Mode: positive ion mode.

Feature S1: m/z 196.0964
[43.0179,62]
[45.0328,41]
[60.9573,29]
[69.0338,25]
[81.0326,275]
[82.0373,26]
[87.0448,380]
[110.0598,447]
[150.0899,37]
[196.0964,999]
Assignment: Ion formula C10H14NO3+; adduct and structure open. Estimated probability 1.00. Retention time: 86 s.

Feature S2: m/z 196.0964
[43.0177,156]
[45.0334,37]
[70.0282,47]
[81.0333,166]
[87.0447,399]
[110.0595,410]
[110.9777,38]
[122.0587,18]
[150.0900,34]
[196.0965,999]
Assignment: Ion formula C10H14NO3+; adduct and structure open. Estimated probability 1.00. Retention time: 89 s.

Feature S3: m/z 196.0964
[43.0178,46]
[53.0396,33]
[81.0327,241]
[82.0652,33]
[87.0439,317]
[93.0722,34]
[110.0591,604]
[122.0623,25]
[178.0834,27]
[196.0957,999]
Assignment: Ion formula C10H14NO3+; adduct and structure open. Estimated probability 1.00. Retention time: 87 s.

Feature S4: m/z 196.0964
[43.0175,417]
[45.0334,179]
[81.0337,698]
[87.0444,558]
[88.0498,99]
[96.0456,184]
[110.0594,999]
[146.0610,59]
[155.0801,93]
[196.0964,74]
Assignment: Ion formula C10H14NO3+; adduct and structure open. Estimated probability 1.00. Retention time: 87 s.

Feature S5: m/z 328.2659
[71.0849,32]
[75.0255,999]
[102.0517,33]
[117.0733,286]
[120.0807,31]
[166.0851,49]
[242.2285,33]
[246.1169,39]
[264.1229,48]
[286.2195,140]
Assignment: Not annotated. Retention time: 91 s.

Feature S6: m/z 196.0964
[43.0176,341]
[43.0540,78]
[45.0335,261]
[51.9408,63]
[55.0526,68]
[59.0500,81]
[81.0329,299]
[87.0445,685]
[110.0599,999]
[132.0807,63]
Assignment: Ion formula C10H14NO3+; adduct and structure open. Estimated probability 1.00. Retention time: 86 s.

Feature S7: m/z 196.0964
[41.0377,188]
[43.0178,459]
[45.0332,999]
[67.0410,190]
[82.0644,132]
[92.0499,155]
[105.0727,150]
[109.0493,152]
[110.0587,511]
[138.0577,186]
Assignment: Ion formula C10H14NO3+; adduct and structure open. Estimated probability 0.99. Retention time: 89 s.

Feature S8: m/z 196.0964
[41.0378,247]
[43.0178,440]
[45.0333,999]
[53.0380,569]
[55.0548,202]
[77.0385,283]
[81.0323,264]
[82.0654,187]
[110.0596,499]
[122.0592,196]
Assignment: Ion formula C10H14NO3+; adduct and structure open. Estimated probability 0.99. Retention time: 86 s.

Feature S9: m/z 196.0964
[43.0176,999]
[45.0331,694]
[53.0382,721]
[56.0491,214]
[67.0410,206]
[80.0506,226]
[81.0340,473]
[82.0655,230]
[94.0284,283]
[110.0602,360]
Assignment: Ion formula C10H14NO3+; adduct and structure open. Estimated probability 0.99. Retention time: 87 s.

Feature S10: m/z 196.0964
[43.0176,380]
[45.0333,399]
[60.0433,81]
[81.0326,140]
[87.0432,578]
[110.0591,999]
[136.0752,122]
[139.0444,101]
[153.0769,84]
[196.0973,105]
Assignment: Ion formula C10H14NO3+; adduct and structure open. Estimated probability 1.00. Retention time: 89 s.

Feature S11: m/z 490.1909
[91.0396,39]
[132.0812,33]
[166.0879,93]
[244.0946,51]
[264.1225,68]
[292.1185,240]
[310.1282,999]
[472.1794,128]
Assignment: C21H32NO12+; most likely C21H31NO12 as [M+H]+. No structure assigned. Class: Carboxylic acids and derivatives. Estimated probability 0.94. Retention time: 87 s.
Possible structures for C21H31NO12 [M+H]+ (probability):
O=C(O)C(Cc1ccccc1)NCC1(O)OCC(O)C(OC2OC(CO)C(O)C(O)C2O)C1O 0.24
O=C(O)C(Cc1ccccc1)NCC1(O)OC(CO)C(OC2OC(CO)C(O)C(O)C2O)C1O (in silico) 0.06
none of these 0.70

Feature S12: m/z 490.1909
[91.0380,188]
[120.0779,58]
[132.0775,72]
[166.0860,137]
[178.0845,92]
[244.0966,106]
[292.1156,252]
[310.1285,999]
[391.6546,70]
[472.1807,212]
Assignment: C21H32NO12+; most likely C21H31NO12 as [M+H]+. No structure assigned. Class: Carboxylic acids and derivatives. Estimated probability 0.93. Retention time: 90 s.
Possible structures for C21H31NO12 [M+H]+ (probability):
O=C(O)C(Cc1ccccc1)NCC1(O)OCC(O)C(OC2OC(CO)C(O)C(O)C2O)C1O 0.24
O=C(O)C(Cc1ccccc1)NCC1(O)OC(CO)C(OC2OC(CO)C(O)C(O)C2O)C1O (in silico) 0.06
none of these 0.70

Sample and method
Species: Penicillium atrosanguineum
Mass spectrometer: 6545 Q-TOF LC/MS
Preparation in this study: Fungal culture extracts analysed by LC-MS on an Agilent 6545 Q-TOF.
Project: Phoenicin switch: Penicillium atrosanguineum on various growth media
